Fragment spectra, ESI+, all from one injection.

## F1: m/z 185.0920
- ++++ (>50%): 70.0657 [C4H8N+]
- +++ (15-50%): 185.0923 [precursor] 60.0450 [C2H6NO+] 157.0971 [C7H13N2O2+] 130.9818
- ++ (4-15%): 139.0863 [C7H11N2O+] 167.0815 [C8H11N2O2+] 125.0709 [C6H9N2O+]
- + (<4%): 98.0603 137.0704 116.9658 86.0968 128.9507 156.9969
Annotation: Ion formula C8H13N2O3+; adduct and structure open. Likely class: Carboxylic acids and derivatives. Retention time: 76 s.
Candidates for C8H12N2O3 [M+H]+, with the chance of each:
- O=C1NC(CO)C(=O)N2CCCC12 (0.47)
- not listed (0.53)

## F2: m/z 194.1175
- ++++ (>50%): 194.1174 [precursor]
- +++ (15-50%): 136.0757 [C8H10NO+]
- ++ (4-15%): 176.1071 [C11H14NO+] 148.0753 [C9H10NO+]
- + (<4%): 137.0833 [C8H11NO+•] 152.0709 [C8H10NO2+] 135.0441 [C8H7O2+] 176.0697 166.0865 [C9H12NO2+] 161.0836 [C10H11NO+•] 134.0594 [C8H8NO+] 124.0752 [C7H10NO+] 81.0341 [C5H5O+] 122.0603 [C7H8NO+]
Annotation: Ion formula C11H16NO2+; adduct and structure open. Retention time: 60 s.
Candidates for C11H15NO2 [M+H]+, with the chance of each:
- CC(=O)CC(C)Nc1ccc(O)cc1 (0.34)
- not listed (0.66)

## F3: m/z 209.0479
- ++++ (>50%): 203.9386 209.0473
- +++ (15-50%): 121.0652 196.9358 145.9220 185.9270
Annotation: No confident match or formula. Retention time: 83 s.

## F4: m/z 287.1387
- ++++ (>50%): 269.1281 [C16H17N2O2+]
- +++ (15-50%): 287.1389 [precursor] 251.1177 [C16H15N2O+]
- ++ (4-15%): 209.1072 [C14H13N2+] 208.0995 233.1074 [C16H13N2+] 182.0837
- + (<4%): 152.0706 223.1227 206.0834 195.0920 207.0919 221.1069 197.0708
Annotation: Likely formula C16H18N2O3 ([M+H]+, ion C16H19N2O3+). Retention time: 60 s.
Candidates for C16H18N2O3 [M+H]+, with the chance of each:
- 5-(9H-pyrido[3,4-b]indol-1-yl)pentane-1,2,5-triol, OCC(O)CCC(O)c1nccc2c1[nH]c1ccccc12 (in silico) (0.07)
- CC(C(O)CO)C(O)c1nccc2c1[nH]c1ccccc12 (in silico) (0.05)
- OCC(O)C(O)CCc1nccc2c1[nH]c1ccccc12 (in silico) (0.03)
- not listed (0.85)

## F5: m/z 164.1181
- ++++ (>50%): 164.1184 [precursor]
- +++ (15-50%): 123.0920 [C7H11N2+] 82.0654 [C5H8N+]
- ++ (4-15%): 91.0576 88.0212
Annotation: Ion formula C9H14N3+; adduct and structure open. Retention time: 17 s.

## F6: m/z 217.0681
- ++++ (>50%): 217.0683 [precursor]
- +++ (15-50%): 185.0420 [C6H10NaO5+]
- ++ (4-15%): 155.0703 199.0583 [C7H12NaO5+] 111.0440 [C6H7O2+] 83.0496 [C5H7O+] 199.0892 72.0812 173.0817
- + (<4%): 84.9601 99.0444 [C5H7O2+] 181.0489 121.0647 101.0601 [C5H9O2+]
Annotation: Likely formula C7H14O6 ([M+Na]+, ion C7H14NaO6+). Retention time: 59 s.

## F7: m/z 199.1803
- ++++ (>50%): 74.0970 [C4H12N+]
- +++ (15-50%): 100.0761 [C5H10NO+] 199.1805 [precursor]
- ++ (4-15%): 83.0860 [C6H11+] 72.0452 [C3H6NO+] 84.9601
- + (<4%): 69.0706 194.9427 117.1023 55.0550 100.0365 61.0610 139.1051 88.0753
Annotation: Likely formula C11H22N2O ([M+H]+, ion C11H23N2O+). Retention time: 42 s.
Candidates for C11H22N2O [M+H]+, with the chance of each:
- 3-cyclohexyl-1,1-diethylurea, CCN(CC)C(=O)NC1CCCCC1 (0.20)
- not listed (0.80)

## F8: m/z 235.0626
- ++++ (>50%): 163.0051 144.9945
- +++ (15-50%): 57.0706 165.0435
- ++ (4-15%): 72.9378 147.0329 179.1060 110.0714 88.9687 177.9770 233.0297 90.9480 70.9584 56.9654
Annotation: Unassigned. Retention time: 77 s.

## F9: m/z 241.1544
- ++++ (>50%): 100.0760 [C5H10NO+] 241.1546 [precursor] 169.0971 [C8H13N2O2+]
- +++ (15-50%): 126.0914 [C7H12NO+] 84.0812 [C5H10N+]
- ++ (4-15%): 83.0496 [C5H7O+] 223.0873 58.0659 [C3H8N+] 108.0805 [C7H10N+] 223.1236 82.0657 [C5H8N+] 74.0606 [C3H8NO+] 153.0740 223.1446 [C12H19N2O2+]
Annotation: Ion formula C12H21N2O3+; adduct and structure open. Retention time: 61 s.

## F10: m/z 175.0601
- ++++ (>50%): 103.0394 [C4H7O3+] 115.0392 [C5H7O3+] 71.0134 [C3H3O2+]
- +++ (15-50%): 75.0446 [C3H7O2+] 84.9602 87.0446 [C4H7O2+] 61.0290 [C2H5O2+] 59.0498 [C3H7O+] 175.0607 [precursor] 131.0343 [C5H7O4+]
- ++ (4-15%): 56.9655 147.0324 55.0185 [C3H3O+] 70.0656
Annotation: Ion formula C7H11O5+; adduct and structure open. Retention time: 97 s.

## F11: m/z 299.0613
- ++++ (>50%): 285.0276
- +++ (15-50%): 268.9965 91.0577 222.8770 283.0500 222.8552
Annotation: No confident match or formula. Retention time: 8 s.

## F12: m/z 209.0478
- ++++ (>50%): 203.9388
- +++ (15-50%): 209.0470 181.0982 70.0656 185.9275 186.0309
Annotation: No confident match or formula. Retention time: 89 s.

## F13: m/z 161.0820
- ++++ (>50%): 120.0558 [C6H6N3+] 133.0649 161.0817 [precursor] 93.0452 [C5H5N2+] 68.0501 [C4H6N+]
- +++ (15-50%): 121.0635 [C6H7N3+•] 96.0449 134.0710 119.0603 [C7H7N2+] 79.0294 [C4H3N2+] 95.0605 [C5H7N2+] 54.0344 [C3H4N+]
- ++ (4-15%): 92.0496 [C6H6N+] 111.0554
Annotation: Ion formula C8H9N4+; adduct and structure open. Retention time: 18 s.

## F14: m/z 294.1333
- ++++ (>50%): 96.0448 [C5H6NO+]
- +++ (15-50%): 294.1340 [precursor] 95.0496 [C6H7O+]
- ++ (4-15%): 230.1383 135.0802 [C9H11O+] 258.1341 168.1018 [C9H14NO2+] 276.1450 93.0702 [C7H9+] 127.0389 [C6H7O3+] 86.0967 [C5H12N+] 276.1179 180.1019 [C10H14NO2+] 173.9608
Annotation: Ion formula C15H20NO5+; adduct and structure open. Retention time: 61 s.

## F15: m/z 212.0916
- ++++ (>50%): 152.0705 [C8H10NO2+]
- +++ (15-50%): 134.0600 [C8H8NO+] 212.0899 [precursor] 194.0811 [C10H12NO3+]
- ++ (4-15%): 195.0762 176.1069 125.0711 194.1165
- + (<4%): 124.0756 162.0546 176.0703 153.0656 138.0545 148.0754
Annotation: Likely formula C10H13NO4 ([M+H]+, ion C10H14NO4+). Retention time: 60 s.
Candidates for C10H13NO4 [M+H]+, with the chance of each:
- CC(=O)OCc1c(CO)cnc(C)c1O (0.08)
- CC(=O)OCc1cnc(C)c(O)c1CO (in silico) (0.03)
- not listed (0.89)

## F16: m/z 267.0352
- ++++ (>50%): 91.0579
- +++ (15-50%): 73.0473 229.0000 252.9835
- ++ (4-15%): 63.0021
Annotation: Unknown. Retention time: 10 s.

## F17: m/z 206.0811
- ++++ (>50%): 206.0817 [precursor] 188.0705 [C11H10NO2+]
- +++ (15-50%): 122.0238 [C6H4NO2+] 160.0756 [C10H10NO+]
- ++ (4-15%): 178.0864 [C10H12NO2+] 162.0913 [C10H12NO+] 188.1064 136.0620 109.0527 159.0679 163.0998 146.0601 [C9H8NO+] 116.0532
- + (<4%): 136.0754
Annotation: Likely formula C11H11NO3 ([M+H]+, ion C11H12NO3+). Retention time: 60 s.
Candidates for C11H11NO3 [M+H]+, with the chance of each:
- C#CCCC(=O)Nc1c(O)cccc1O (in silico) (0.14)
- 3-[(4-hydroxyanilino)methylidene]oxolan-2-one, O=C1OCCC1=CNc1ccc(O)cc1 (0.05)
- not listed (0.81)

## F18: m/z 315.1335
- ++++ (>50%): 283.1074 [C16H15N2O3+]
- +++ (15-50%): 211.0865 [C13H11N2O+] 239.0813 [C14H11N2O2+]
- ++ (4-15%): 185.0709 [C11H9N2O+] 247.0865 [C16H11N2O+] 235.0864 [C15H11N2O+] 265.0970 [C16H13N2O2+] 213.0657 [C12H9N2O2+]
- + (<4%): 222.0785 236.0943 237.1018 219.0920 223.0868 187.1117
Annotation: Likely formula C17H18N2O4 ([M+H]+, ion C17H19N2O4+). Retention time: 61 s.
Candidates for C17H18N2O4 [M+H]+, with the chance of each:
- COC(CC(=O)c1nccc2c1[nH]c1ccccc12)C(O)CO (in silico) (0.18)
- not listed (0.82)

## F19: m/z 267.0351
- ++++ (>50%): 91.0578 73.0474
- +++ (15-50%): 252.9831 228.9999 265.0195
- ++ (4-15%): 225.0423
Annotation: Not annotated. Retention time: 16 s.

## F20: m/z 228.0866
- ++++ (>50%): 150.0551 [C8H8NO2+] 168.0657 [C8H10NO3+] 122.0602 [C7H8NO+]
- +++ (15-50%): 210.0751 210.1105
- ++ (4-15%): 108.0446 [C6H6NO+] 192.0657 [C10H10NO3+] 221.8249 86.0970 136.0757 [C8H10NO+] 182.0970 148.0753 [C9H10NO+] 105.0700 [C8H9+] 166.0862 [C9H12NO2+]
Annotation: Likely formula C10H13NO5 ([M+H]+, ion C10H14NO5+). Retention time: 62 s.

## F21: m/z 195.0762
- ++++ (>50%): 125.0710 [C6H9N2O+]
- +++ (15-50%): 195.0731 89.0600 158.9769 153.0657 [C7H9N2O2+]
- ++ (4-15%): 55.0548 [C4H7+] 116.9661 70.0654 [C4H8N+] 148.9897 138.0657 107.0853 [C8H11+]
- + (<4%): 95.0148 84.1017 51.0410
Annotation: Ion formula C9H11N2O3+; adduct and structure open. Retention time: 79 s.

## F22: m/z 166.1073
- ++++ (>50%): 166.1074 [precursor] 118.0864 [C5H12NO2+]
- ++ (4-15%): 74.0606 [C3H8NO+] 56.0502 [C3H6N+] 58.0657 [C3H8N+] 122.0812 [C4H12NO3+]
- + (<4%): 120.0810 148.0959 142.9662 142.9784 149.0759 116.9662
Annotation: Ion formula C6H16NO4+; adduct and structure open. Retention time: 33 s.

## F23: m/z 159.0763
- ++++ (>50%): 59.0610 [C2H7N2+]
- +++ (15-50%): 117.0657 [C4H9N2O2+]
- ++ (4-15%): 57.0705 [C4H9+] 101.0237 [C4H5O3+] 76.0399 [C2H6NO2+] 131.0861
- + (<4%): 159.0764 [precursor] 97.9562 61.0291 81.9862 99.0556 60.0448 118.8433
Annotation: Ion formula C6H11N2O3+; adduct and structure open. Retention time: 18 s.

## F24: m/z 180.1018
- ++++ (>50%): 180.1018 [precursor]
- +++ (15-50%): 162.0912 [C10H12NO+] 137.0834 [C8H11NO+•]
- ++ (4-15%): 147.0678 [C9H9NO+•] 160.0756 120.0807 [C8H10N+]
- + (<4%): 134.0966 122.0601 85.0289 134.0602 [C8H8NO+] 150.0913 144.0806 136.0755 108.0443
Annotation: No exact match. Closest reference: a known compound, CCCNc1ccc(OC)cc1 ([M+H]+ 166.1226), shifted by +13.9793 (+O -H2). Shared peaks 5, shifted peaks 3. Ion C10H14NO2+, neutral C10H13NO2. The formula is firmer than the structure. Retention time: 60 s.

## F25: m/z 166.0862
- ++++ (>50%): 166.0858 [precursor]
- +++ (15-50%): 120.0809 [C8H10N+] 118.0864 148.0756 [C9H10NO+]
- ++ (4-15%): 123.0680 [C7H9NO+•] 108.0446 [C6H6NO+]
- + (<4%): 126.0549 [C6H8NO2+] 122.0602 [C7H8NO+] 138.0544 [C7H8NO2+] 74.0606 [C3H8NO+] 56.0501 [C3H6N+] 58.0659 [C3H8N+] 103.0543 [C8H7+] 122.0811
Annotation: Likely formula C9H11NO2 ([M+H]+, ion C9H12NO2+). Retention time: 62 s.

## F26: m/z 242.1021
- ++++ (>50%): 180.1018 [C10H14NO2+]
- +++ (15-50%): 242.1026 [precursor] 153.0783 [C8H11NO2+•]
- ++ (4-15%): 137.0835 [C8H11NO+•] 224.0903 178.0863 [C10H12NO2+] 152.0701 [C8H10NO2+] 150.0915 [C9H12NO+] 196.0977 [C10H14NO3+] 236.9900 210.9210 73.0121
Annotation: Likely formula C11H15NO5 ([M+H]+, ion C11H16NO5+). Retention time: 79 s.
Candidates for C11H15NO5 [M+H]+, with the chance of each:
- Cc1ncc(COC(=O)C(C)O)c(CO)c1O (0.10)
- COc1ncc(C(O)C(O)CC(=O)O)cc1C (0.04)
- Cc1ncc(CC(C)(O)C(=O)O)c(CO)c1O (in silico) (0.04)
- not listed (0.82)

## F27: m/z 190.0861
- ++++ (>50%): 190.0862 [precursor] 172.0754 [C11H10NO+]
- +++ (15-50%): 106.0290 [C6H4NO+]
- ++ (4-15%): 130.0651 [C9H8N+] 162.0910 [C10H12NO+] 144.0803 [C10H10N+] 158.0598 [C10H8NO+]
- + (<4%): 112.0759 169.0526 107.0731 130.0865 88.0761 148.0761 151.9764
Annotation: Ion formula C11H12NO2+; adduct and structure open. Retention time: 61 s.

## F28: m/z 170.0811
- ++++ (>50%): 152.0705 [C8H10NO2+]
- +++ (15-50%): 134.0601 [C8H8NO+]
- ++ (4-15%): 170.0813 [precursor]
- + (<4%): 124.0759
Annotation: Best structure, with high confidence: pyridoxine, Cc1ncc(CO)c(CO)c1O (C8H11NO3, [M+H]+). Retention time: 57 s.
Candidates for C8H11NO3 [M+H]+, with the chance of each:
- pyridoxine, Cc1ncc(CO)c(CO)c1O (0.91)
- not listed (0.09)

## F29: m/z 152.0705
- ++++ (>50%): 134.0601 [C8H8NO+]
- +++ (15-50%): 152.0707 [precursor]
- ++ (4-15%): 124.0758 [C7H10NO+]
- + (<4%): 109.0525 96.0811 106.0655 79.0548 107.0493 123.0679 108.0448 81.0579 134.0844
Annotation: Ion formula C8H10NO2+; adduct and structure open. May be an in-source fragment. Retention time: 63 s.

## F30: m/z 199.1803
- ++++ (>50%): 74.0970 [C4H12N+]
- +++ (15-50%): 100.0760 [C5H10NO+] 199.1801 [precursor]
- ++ (4-15%): 72.0447 [C3H6NO+] 83.0858 [C6H11+]
- + (<4%): 117.1029 56.0258 55.0547 148.8733 153.8848
Annotation: Likely formula C11H22N2O ([M+H]+, ion C11H23N2O+). Likely class: Organic carbonic acids and derivatives. Retention time: 4 s.
Candidates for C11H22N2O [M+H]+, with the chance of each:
- 3-cyclohexyl-1,1-diethylurea, CCN(CC)C(=O)NC1CCCCC1 (0.20)
- not listed (0.80)

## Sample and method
Organism: Bacillus subtilis and Botrytis cinerea
Acquired on: Q Exactive HF
Treatment: co-culture
Method: native metabolomics, Q Exactive HF
Data set: 20220712- Native metabolomics
